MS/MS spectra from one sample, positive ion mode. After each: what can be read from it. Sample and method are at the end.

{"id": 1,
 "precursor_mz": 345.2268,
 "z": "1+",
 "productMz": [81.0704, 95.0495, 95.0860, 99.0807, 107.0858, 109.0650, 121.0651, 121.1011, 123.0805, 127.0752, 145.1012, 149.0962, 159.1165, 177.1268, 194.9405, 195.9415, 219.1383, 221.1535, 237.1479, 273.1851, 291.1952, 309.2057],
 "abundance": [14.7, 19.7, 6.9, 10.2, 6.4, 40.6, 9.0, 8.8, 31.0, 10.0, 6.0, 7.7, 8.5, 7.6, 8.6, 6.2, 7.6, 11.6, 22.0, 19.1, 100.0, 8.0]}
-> C18H33O6+; most likely C18H32O6 as [M+H]+. No structure assigned. (p = 0.97). Eluted at 6.0 min.
Possible structures for C18H32O6 [M+H]+ (probability): 8% delta14-9-PhytoF, CCC(O)C=CC(O)C1CC(O)C(CCCCCCCC(=O)O)O1; 5% FA 18:2+4O, CCC(O)C1CC(O)C(C=CC(O)CCCCCCCC(=O)O)O1; 4% delta14-10-PhytoF, CCC(O)C=CC1OC(C(O)CCCCCCCC(=O)O)CC1O; 83% other
Peak formulas, by exact mass: 81.0704 C6H9+; 95.0495 C6H7O+; 95.0860 C7H11+; 99.0807 C6H11O+; 107.0858 C8H11+; 109.0650 C7H9O+; 121.0651 C8H9O+; 121.1011 C9H13+; 123.0805 C8H11O+; 127.0752 C7H11O2+; 145.1012 C11H13+; 149.0962 C10H13O+; 159.1165 C12H15+; 177.1268 C12H17O+; 273.1851 C18H25O2+ loss of H8O4; 291.1952 C18H27O3+ loss of 3 H2O; 309.2057 C18H29O4+ loss of 2 H2O

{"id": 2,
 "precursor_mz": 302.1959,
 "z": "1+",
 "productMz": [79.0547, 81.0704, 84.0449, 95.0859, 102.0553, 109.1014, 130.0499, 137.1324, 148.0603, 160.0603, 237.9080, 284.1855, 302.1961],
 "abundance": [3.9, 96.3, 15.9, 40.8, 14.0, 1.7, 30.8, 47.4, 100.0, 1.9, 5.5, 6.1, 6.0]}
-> C15H28NO5+; most likely C15H27NO5 as [M+H]+. No structure assigned. Class: Carboxylic acids and derivatives. (p = 0.99). Eluted at 3.6 min.
Possible structures for C15H27NO5 [M+H]+ (probability): 16% CC(=CCNC(CCC(=O)O)C(=O)O)CCCC(C)(C)O (in silico); 84% other
Peak formulas, by exact mass: 81.0704 C6H9+; 84.0449 C4H6NO+; 95.0859 C7H11+; 102.0553 C4H8NO2+; 130.0499 C5H8NO3+; 137.1324 C10H17+; 148.0603 C5H10NO4+; 284.1855 C15H26NO4+ loss of H2O; 302.1961 C15H28NO5+ precursor

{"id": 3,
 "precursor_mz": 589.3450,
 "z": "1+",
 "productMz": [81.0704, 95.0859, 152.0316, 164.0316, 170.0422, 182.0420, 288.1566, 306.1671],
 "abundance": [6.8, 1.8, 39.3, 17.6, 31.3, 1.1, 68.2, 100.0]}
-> Ion formula C30H50N2NaO8+; adduct and structure open. Class: Carboxylic acids and derivatives. (p = 0.98). Eluted at 5.6 min.
Peak formulas, by exact mass: 81.0704 C6H9+; 152.0316 C5H7NNaO3+; 164.0316 C6H7NNaO3+; 170.0422 C5H9NNaO4+; 288.1566 C15H23NNaO3+

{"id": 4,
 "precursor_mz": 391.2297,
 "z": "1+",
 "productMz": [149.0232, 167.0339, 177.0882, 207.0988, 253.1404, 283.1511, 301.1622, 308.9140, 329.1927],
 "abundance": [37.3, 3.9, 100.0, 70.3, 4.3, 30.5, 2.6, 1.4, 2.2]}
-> Putatively Hexa(methoxymethyl)melamine (C15H30N6O6, [M+H]+): COCN(COC)c1nc(N(COC)COC)nc(N(COC)COC)n1. Eluted at 6.9 min.
Peak formulas, by exact mass: 253.1404 C9H21N2O6+; 301.1622 C11H21N6O4+ loss of C4H10O2

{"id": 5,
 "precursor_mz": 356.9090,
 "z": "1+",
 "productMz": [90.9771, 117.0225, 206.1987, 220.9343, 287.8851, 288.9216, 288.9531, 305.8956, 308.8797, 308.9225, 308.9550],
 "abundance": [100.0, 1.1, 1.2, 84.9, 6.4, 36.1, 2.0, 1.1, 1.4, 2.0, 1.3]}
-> Unassigned. Eluted at 4.7 min.

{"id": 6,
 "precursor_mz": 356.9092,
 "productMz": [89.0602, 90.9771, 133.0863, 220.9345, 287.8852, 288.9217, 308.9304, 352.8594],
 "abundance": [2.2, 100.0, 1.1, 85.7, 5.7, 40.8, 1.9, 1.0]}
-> Unassigned. Eluted at 6.2 min.

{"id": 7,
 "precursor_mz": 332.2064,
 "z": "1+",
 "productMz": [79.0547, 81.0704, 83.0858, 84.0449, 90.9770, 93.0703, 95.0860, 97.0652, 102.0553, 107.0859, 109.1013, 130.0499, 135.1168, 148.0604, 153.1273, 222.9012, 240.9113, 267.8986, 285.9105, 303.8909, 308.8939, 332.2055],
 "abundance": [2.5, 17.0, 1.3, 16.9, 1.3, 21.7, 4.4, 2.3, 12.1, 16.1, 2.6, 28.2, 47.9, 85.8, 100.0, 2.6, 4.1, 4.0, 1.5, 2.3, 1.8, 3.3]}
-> C16H30NO6+; most likely C16H29NO6 as [M+H]+. No structure assigned. Class: Carboxylic acids and derivatives. (p = 0.92). Eluted at 3.3 min.
Peak formulas, by exact mass: 81.0704 C6H9+; 84.0449 C4H6NO+; 93.0703 C7H9+; 95.0860 C7H11+; 102.0553 C4H8NO2+; 107.0859 C8H11+; 130.0499 C5H8NO3+; 135.1168 C10H15+; 148.0604 C5H10NO4+; 153.1273 C10H17O+; 332.2055 C16H30NO6+ precursor

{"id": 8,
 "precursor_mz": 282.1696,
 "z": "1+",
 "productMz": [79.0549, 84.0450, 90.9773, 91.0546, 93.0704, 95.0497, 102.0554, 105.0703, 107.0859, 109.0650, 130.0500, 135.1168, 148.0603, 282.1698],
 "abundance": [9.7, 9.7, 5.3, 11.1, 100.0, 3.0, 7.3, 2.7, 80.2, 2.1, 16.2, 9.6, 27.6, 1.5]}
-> Ion formula C15H24NO4+; adduct and structure open. (p = 1.00). Eluted at 3.4 min.
Peak formulas, by exact mass: 79.0549 C6H7+; 84.0450 C4H6NO+; 91.0546 C7H7+; 93.0704 C7H9+; 102.0554 C4H8NO2+; 107.0859 C8H11+; 130.0500 C5H8NO3+; 135.1168 C10H15+; 148.0603 C5H10NO4+; 282.1698 C15H24NO4+ precursor

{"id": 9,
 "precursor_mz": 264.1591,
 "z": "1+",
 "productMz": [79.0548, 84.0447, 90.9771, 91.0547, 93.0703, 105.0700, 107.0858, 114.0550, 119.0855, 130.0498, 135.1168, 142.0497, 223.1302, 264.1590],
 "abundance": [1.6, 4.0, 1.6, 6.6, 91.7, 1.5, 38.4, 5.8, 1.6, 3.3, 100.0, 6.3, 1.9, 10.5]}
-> Ion formula C15H22NO3+; adduct and structure open. (p = 1.00). Eluted at 5.2 min.
Peak formulas, by exact mass: 84.0447 C4H6NO+; 91.0547 C7H7+; 93.0703 C7H9+; 107.0858 C8H11+; 114.0550 C5H8NO2+; 135.1168 C10H15+; 142.0497 C6H8NO3+; 264.1590 C15H22NO3+ precursor

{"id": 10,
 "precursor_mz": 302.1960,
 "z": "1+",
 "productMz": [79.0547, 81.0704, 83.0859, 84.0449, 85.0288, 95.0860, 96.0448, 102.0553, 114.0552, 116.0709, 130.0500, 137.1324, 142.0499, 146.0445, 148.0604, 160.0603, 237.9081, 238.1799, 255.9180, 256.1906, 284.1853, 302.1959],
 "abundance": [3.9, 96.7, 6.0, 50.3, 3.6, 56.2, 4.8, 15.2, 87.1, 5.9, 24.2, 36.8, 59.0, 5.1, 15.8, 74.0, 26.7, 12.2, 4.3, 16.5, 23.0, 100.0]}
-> C15H28NO5+; most likely C15H27NO5 as [M+H]+. No structure assigned. (p = 0.98). Eluted at 5.3 min.
Possible structures for C15H27NO5 [M+H]+ (probability): 11% CC(C)=CCCC(C)(O)CCNC(CCC(=O)O)C(=O)O (in silico); 89% other
Peak formulas, by exact mass: 79.0547 C6H7+; 81.0704 C6H9+; 83.0859 C6H11+; 84.0449 C4H6NO+; 95.0860 C7H11+; 96.0448 C5H6NO+; 102.0553 C4H8NO2+; 114.0552 C5H8NO2+; 116.0709 C5H10NO2+; 130.0500 C5H8NO3+; 137.1324 C10H17+; 142.0499 C6H8NO3+; 146.0445 C5H8NO4+; 148.0604 C5H10NO4+; 160.0603 C6H10NO4+; 238.1799 C14H24NO2+ loss of CH2O2 + H2O; 256.1906 C14H26NO3+ loss of CH2O2; 284.1853 C15H26NO4+ loss of H2O; 302.1959 C15H28NO5+ precursor

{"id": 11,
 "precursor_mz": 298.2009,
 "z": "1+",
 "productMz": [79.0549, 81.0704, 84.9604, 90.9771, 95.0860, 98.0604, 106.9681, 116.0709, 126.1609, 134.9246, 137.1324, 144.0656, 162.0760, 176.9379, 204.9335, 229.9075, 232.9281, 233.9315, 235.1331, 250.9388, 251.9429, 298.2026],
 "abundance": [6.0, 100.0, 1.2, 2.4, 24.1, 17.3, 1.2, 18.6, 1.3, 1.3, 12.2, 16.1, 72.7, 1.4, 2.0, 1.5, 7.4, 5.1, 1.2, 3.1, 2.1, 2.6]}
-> C16H28NO4+; most likely C16H27NO4 as [M+H]+. No structure assigned. (p = 0.93). Eluted at 5.8 min.
Possible structures for C16H27NO4 [M+H]+ (probability): 16% COC(=O)CCC(NCC=C(C)CCC=C(C)C)C(=O)O (in silico); 84% other
Peak formulas, by exact mass: 79.0549 C6H7+; 81.0704 C6H9+; 95.0860 C7H11+; 98.0604 C5H8NO+; 116.0709 C5H10NO2+; 137.1324 C10H17+; 144.0656 C6H10NO3+; 162.0760 C6H12NO4+; 298.2026 C16H28NO4+ precursor

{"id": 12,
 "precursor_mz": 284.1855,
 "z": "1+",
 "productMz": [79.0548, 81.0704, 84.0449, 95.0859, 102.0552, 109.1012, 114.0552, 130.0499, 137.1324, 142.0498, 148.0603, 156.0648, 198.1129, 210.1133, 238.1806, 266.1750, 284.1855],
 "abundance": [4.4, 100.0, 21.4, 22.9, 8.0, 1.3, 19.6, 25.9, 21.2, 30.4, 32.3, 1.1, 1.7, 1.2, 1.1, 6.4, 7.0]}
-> Putatively N-geranyl-L-glutamic acid (C15H25NO4, [M+H]+): CC(C)=CCCC(C)=CCNC(CCC(=O)O)C(=O)O. Class: Carboxylic acids and derivatives. Eluted at 6.8 min.
Peak formulas, by exact mass: 79.0548 C6H7+; 81.0704 C6H9+; 84.0449 C4H6NO+; 95.0859 C7H11+; 102.0552 C4H8NO2+; 109.1012 C8H13+; 114.0552 C5H8NO2+; 130.0499 C5H8NO3+; 137.1324 C10H17+ (*CC=C(C)CCC=C(C)C); 142.0498 C6H8NO3+; 148.0603 C5H10NO4+ (*NC(CCC(=O)O)C(=O)O); 284.1855 C15H26NO4+ precursor

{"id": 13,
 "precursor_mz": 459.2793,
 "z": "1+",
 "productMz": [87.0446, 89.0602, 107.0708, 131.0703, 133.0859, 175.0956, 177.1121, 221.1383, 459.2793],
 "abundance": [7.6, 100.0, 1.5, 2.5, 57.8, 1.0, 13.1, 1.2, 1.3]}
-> Ion formula C20H43O11+; adduct and structure open. Class: Organooxygen compounds. (p = 0.99). Eluted at 4.0 min.
Peak formulas, by exact mass: 87.0446 C4H7O2+; 89.0602 C4H9O2+; 133.0859 C6H13O3+; 177.1121 C8H17O4+; 459.2793 C20H43O11+ precursor

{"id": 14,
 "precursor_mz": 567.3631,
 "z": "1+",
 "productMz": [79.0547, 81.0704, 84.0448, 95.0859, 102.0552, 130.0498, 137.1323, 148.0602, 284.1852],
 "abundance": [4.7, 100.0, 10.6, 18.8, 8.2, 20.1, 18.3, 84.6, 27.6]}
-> Ion formula C30H51N2O8+; adduct and structure open. (p = 1.00). Eluted at 5.6 min.
Possible structures for C15H25NO4 [2M+H]+ (probability): 30% N-geranyl-L-glutamic acid, CC(C)=CCCC(C)=CCNC(CCC(=O)O)C(=O)O; 70% other
Peak formulas, by exact mass: 79.0547 C6H7+; 81.0704 C6H9+; 84.0448 C4H6NO+; 95.0859 C7H11+; 102.0552 C4H8NO2+; 130.0498 C5H8NO3+; 137.1323 C10H17+; 148.0602 C5H10NO4+

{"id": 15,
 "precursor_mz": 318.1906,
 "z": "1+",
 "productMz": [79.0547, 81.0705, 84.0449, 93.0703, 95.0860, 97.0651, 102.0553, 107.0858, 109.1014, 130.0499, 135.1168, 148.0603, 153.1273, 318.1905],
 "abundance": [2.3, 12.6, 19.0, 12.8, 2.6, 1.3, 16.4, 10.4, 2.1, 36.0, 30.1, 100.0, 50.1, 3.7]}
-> C15H28NO6+; most likely C15H27NO6 as [M+H]+. No structure assigned. Class: Carboxylic acids and derivatives. (p = 0.98). Eluted at 2.3 min.
Possible structures for C15H27NO6 [M+H]+ (probability): 4% O=C(O)CCC(NC(=O)CCCCCCCCCO)C(=O)O (in silico); 4% 3-hydroxydecanoyl glutamic acid, CCCCCCCC(O)CC(=O)NC(CCC(=O)O)C(=O)O (in silico); 3% CCCCCC(O)CC(=O)C(C)NC(=O)CCC(O)C(=O)O; 89% other
Peak formulas, by exact mass: 81.0705 C6H9+; 84.0449 C4H6NO+; 93.0703 C7H9+; 102.0553 C4H8NO2+; 107.0858 C8H11+; 130.0499 C5H8NO3+; 135.1168 C10H15+; 148.0603 C5H10NO4+; 153.1273 C10H17O+; 318.1905 C15H28NO6+ precursor

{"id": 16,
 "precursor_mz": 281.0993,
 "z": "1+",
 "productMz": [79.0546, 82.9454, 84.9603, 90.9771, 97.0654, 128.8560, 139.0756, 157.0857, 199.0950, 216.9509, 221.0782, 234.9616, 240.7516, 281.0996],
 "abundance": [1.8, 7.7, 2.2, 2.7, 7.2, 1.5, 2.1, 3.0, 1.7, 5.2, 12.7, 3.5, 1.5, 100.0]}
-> C12H18NaO6+; most likely C12H18O6 as [M+Na]+. No structure assigned. Class: Carboxylic acids and derivatives. (p = 0.97). Eluted at 6.7 min.
Peak formulas, by exact mass: 79.0546 C6H7+; 97.0654 C6H9O+; 139.0756 C8H11O2+; 157.0857 C8H13O3+; 199.0950 C8H16NaO4+ loss of C4H2O2; 221.0782 C10H14NaO4+ loss of C2H4O2; 281.0996 C12H18NaO6+ precursor

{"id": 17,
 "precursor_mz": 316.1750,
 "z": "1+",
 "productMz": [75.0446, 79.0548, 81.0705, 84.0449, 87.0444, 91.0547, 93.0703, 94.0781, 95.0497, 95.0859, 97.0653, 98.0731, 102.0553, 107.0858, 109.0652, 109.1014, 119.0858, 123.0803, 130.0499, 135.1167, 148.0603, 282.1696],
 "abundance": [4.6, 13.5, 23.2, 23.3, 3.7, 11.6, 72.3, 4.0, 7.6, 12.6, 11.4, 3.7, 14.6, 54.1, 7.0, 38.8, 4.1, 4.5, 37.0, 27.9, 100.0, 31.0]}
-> C15H26NO6+; most likely C15H25NO6 as [M+H]+. No structure assigned. (p = 0.77). Eluted at 3.7 min.
Peak formulas, by exact mass: 75.0446 C3H7O2+; 79.0548 C6H7+; 81.0705 C6H9+; 84.0449 C4H6NO+; 91.0547 C7H7+; 93.0703 C7H9+; 95.0497 C6H7O+; 95.0859 C7H11+; 97.0653 C6H9O+; 102.0553 C4H8NO2+; 107.0858 C8H11+; 109.0652 C7H9O+; 109.1014 C8H13+; 119.0858 C9H11+; 123.0803 C8H11O+; 130.0499 C5H8NO3+; 135.1167 C10H15+; 148.0603 C5H10NO4+

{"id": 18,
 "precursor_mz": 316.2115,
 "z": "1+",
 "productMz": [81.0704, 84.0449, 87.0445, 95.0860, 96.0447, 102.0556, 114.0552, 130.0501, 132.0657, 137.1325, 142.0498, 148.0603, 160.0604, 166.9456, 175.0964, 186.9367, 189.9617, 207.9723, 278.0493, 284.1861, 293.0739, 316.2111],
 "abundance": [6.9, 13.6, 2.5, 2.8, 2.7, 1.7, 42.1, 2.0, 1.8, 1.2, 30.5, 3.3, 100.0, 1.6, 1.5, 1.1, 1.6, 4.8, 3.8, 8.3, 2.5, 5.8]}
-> C16H30NO5+; most likely C16H29NO5 as [M+H]+. No structure assigned. Class: Carboxylic acids and derivatives. (p = 0.96). Eluted at 5.9 min.
Peak formulas, by exact mass: 81.0704 C6H9+; 84.0449 C4H6NO+; 114.0552 C5H8NO2+; 142.0498 C6H8NO3+; 160.0604 C6H10NO4+; 284.1861 C15H26NO4+ loss of CH4O; 316.2111 C16H30NO5+ precursor

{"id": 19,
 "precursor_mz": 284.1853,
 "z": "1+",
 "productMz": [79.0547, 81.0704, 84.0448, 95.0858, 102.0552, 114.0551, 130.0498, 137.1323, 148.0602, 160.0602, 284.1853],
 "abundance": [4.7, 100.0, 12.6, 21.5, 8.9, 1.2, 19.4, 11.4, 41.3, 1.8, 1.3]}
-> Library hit: N-geranyl-L-glutamic acid; C15H26NO4; [M]+; C(C[NH2+]C(CCC(=O)O)C(=O)O)=C(C)CCC=C(C)C. Eluted at 5.8 min.
Peak formulas, by exact mass: 79.0547 C6H7+; 81.0704 C6H9+; 84.0448 C4H6NO+; 95.0858 C7H11+; 102.0552 C4H8NO2+; 130.0498 C5H8NO3+; 137.1323 C10H17+ (*CC=C(C)CCC=C(C)C); 148.0602 C5H10NO4+; 284.1853 C15H26NO4+ precursor

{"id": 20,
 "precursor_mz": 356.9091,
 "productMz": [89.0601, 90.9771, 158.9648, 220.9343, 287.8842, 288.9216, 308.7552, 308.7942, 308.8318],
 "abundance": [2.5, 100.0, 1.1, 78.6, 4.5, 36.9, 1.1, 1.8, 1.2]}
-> Unknown. Eluted at 6.4 min.

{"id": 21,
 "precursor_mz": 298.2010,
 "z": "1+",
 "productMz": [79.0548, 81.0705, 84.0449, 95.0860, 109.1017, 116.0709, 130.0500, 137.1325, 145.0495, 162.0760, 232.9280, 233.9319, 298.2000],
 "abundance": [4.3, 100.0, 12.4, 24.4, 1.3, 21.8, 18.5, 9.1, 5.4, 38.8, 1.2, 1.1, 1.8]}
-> C16H28NO4+; most likely C16H27NO4 as [M+H]+. No structure assigned. Class: Carboxylic acids and derivatives. (p = 0.98). Eluted at 6.2 min.
Possible structures for C16H27NO4 [M+H]+ (probability): 16% COC(=O)CCC(NCC=C(C)CCC=C(C)C)C(=O)O (in silico); 84% other
Peak formulas, by exact mass: 79.0548 C6H7+; 81.0705 C6H9+; 84.0449 C4H6NO+; 95.0860 C7H11+; 116.0709 C5H10NO2+; 130.0500 C5H8NO3+; 137.1325 C10H17+; 145.0495 C6H9O4+; 162.0760 C6H12NO4+; 298.2000 C16H28NO4+ precursor

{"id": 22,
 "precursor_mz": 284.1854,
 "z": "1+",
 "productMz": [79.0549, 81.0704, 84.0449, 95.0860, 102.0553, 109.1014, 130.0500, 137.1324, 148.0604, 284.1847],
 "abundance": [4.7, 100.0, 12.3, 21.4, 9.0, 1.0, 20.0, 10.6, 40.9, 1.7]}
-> [M]+, C15H26NO4, CC(C)=CCCC(C)=CC[NH2+]C(CCC(=O)O)C(=O)O, N-geranyl-L-glutamic acid [level 2]. Compound class: Carboxylic acids and derivatives. Eluted at 6.3 min.
Peak formulas, by exact mass: 79.0549 C6H7+; 81.0704 C6H9+; 84.0449 C4H6NO+; 95.0860 C7H11+; 102.0553 C4H8NO2+; 109.1014 C8H13+; 130.0500 C5H8NO3+; 137.1324 C10H17+ (*CC=C(C)CCC=C(C)C); 148.0604 C5H10NO4+; 284.1847 C15H26NO4+ precursor

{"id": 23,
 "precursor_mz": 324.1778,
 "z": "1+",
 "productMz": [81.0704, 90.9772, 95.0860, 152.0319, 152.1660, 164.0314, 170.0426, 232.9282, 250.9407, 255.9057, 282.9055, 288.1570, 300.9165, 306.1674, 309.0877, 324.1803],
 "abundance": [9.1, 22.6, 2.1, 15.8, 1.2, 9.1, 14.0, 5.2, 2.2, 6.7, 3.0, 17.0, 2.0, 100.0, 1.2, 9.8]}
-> C15H27NNaO5+; most likely C15H27NO5 as [M+Na]+. No structure assigned. Another ion of the same compound would help confirm this. (p = 0.92). Eluted at 3.6 min.
Peak formulas, by exact mass: 81.0704 C6H9+; 152.0319 C5H7NNaO3+; 164.0314 C6H7NNaO3+; 170.0426 C5H9NNaO4+; 306.1674 C15H25NNaO4+ loss of H2O; 324.1803 C15H27NNaO5+ precursor

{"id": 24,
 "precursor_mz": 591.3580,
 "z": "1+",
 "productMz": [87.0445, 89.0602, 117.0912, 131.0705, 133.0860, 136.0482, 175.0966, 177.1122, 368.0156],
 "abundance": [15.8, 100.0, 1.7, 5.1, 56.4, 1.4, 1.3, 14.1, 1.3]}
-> Putatively HO-PEG13-OH (C26H54O14, [M+H]+): OCCOCCOCCOCCOCCOCCOCCOCCOCCOCCOCCOCCOCCO. Eluted at 4.6 min.
Peak formulas, by exact mass: 87.0445 C4H7O2+; 89.0602 C4H9O2+ (*CCOCCO); 117.0912 C6H13O2+; 131.0705 C6H11O3+; 133.0860 C6H13O3+ (*CCOCCOCCO); 175.0966 C8H15O4+; 177.1122 C8H17O4+ (*CCOCCOCCOCCO)

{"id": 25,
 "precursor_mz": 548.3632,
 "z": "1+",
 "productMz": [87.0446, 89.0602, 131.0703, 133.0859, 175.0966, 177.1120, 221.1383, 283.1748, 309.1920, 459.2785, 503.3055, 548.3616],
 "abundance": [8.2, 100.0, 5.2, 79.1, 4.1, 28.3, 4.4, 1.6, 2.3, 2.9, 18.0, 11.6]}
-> C24H54NO12+; most likely C24H50O12 as [M+NH4]+. No structure assigned. Class: Organooxygen compounds. (p = 0.94). Eluted at 4.2 min.
Possible structures for C24H50O12 [M+NH4]+ (probability): 13% CCOCCOCCOCCOCCOCCOCCOCCOCCOCCOCCOCCO (in silico); 87% other
Peak formulas, by exact mass: 87.0446 C4H7O2+; 89.0602 C4H9O2+; 131.0703 C6H11O3+; 133.0859 C6H13O3+; 175.0966 C8H15O4+; 177.1120 C8H17O4+; 221.1383 C10H21O5+; 548.3616 C24H54NO12+ precursor

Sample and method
Mass spectrometer: Q Exactive
Run type: standard
Method: Q Exactive, positive mode, top5 DDA
Material: standard N-geranyl-L-glutamic acid
Study: Pseudonitzschia Cell Extracts 191228
Keywords: Pseudo-Nitzschia, Metabolomics, GNPS
Repository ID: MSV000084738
